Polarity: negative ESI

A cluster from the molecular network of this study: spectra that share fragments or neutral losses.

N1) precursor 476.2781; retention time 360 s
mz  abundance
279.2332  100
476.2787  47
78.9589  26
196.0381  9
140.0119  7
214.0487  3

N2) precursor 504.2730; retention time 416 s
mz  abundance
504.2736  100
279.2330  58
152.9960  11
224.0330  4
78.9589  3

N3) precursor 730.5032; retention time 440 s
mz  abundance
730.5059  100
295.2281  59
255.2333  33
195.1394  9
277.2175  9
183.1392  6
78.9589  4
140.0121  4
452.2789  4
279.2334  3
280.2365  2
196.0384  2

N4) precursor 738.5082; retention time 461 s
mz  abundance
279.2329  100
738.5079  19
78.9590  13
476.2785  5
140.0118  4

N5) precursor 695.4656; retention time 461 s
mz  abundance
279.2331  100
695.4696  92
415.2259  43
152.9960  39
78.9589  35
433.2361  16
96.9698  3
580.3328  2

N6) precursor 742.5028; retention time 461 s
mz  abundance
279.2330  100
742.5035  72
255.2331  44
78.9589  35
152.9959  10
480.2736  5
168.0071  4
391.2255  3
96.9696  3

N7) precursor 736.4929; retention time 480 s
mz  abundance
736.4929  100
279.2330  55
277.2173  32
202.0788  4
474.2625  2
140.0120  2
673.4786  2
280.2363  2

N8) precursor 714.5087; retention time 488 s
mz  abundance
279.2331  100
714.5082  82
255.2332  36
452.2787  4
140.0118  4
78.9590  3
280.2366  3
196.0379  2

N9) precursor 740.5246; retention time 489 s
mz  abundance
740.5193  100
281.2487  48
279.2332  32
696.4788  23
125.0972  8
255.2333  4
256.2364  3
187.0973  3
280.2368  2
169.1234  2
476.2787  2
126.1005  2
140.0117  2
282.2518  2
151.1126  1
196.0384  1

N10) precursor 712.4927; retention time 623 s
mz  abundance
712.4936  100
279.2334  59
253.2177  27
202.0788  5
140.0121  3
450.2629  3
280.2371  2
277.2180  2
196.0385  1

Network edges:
N8 vs N10: delta m/z 2.0160, +H2
N6 vs N8: delta m/z 27.9941, +CO
N3 vs N8: delta m/z 15.9945, +O
N4 vs N8: delta m/z 23.9994, +C2
N9 vs N8: delta m/z 26.0158, +C2H2
N7 vs N10: delta m/z 24.0002, +C2
N6 vs N2: delta m/z 238.2298, +C16H30O
N6 vs N1: delta m/z 266.2247, +C17H30O2
N4 vs N5: delta m/z 43.0426, +C2H5N

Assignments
N8: Head-group and chain ions give phosphatidylethanolamine: PE 16:0_18:2, C39H74NO8P, [M-H]-.
N10: Fragment formulas: 450.2629 C21H41NO7P-, 279.2334 C18H31O2-, 253.2177 C16H29O2-, 140.0121 C2H7NO4P-. phosphatidylethanolamine; PE 16:1_18:2; C39H72NO8P; [M-H]-. Chain lengths come from the fragments; sn-positions and double-bond positions are open.
N6: Assigned ions: 279.2330 C18H31O2-, 255.2331 C16H31O2-. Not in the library, but it fragments like *OCC(COP(=O)(O)OC)O* with * = 2 chains, 34:2 in total offset by +57.0215 = +C2H3NO. Likely C40H74NO9P, observed as [M-H]-. The formula is firmer than the structure.
N3: Lipid PE 34:2;O (C39H74NO9P, [M-H]-); chains and positions are not fixed.
N4: Fragment formulas: 476.2785 C23H43NO7P-, 279.2329 C18H31O2-, 140.0118 C2H7NO4P-, 78.9590 O3P-. phosphatidylethanolamine; PE 18:2_18:2; C41H74NO8P; [M-H]-.
N9: Fragments: 281.2487 C18H33O2-, 279.2332 C18H31O2-. PE 18:1_18:2, C41H76NO8P, [M-H]-; phosphatidylethanolamine by its class-specific fragments.
N7: Lipid: PE 18:2_18:3 (C41H72NO8P, [M-H]-).
N2: Likely formula C24H44NO8P ([M-H]-, ion C24H43NO8P-).
N1: lysophosphatidylethanolamine; LPE 18:2; C23H44NO7P; [M-H]-.
N5: Fragments: 433.2361 C21H38O7P-, 415.2259 C21H36O6P-, 279.2331 C18H31O2-, 152.9960 C3H6O5P-, 78.9589 O3P-. PA 18:2_18:2, C39H69O8P, [M-H]-; phosphatidic acid by its class-specific fragments.
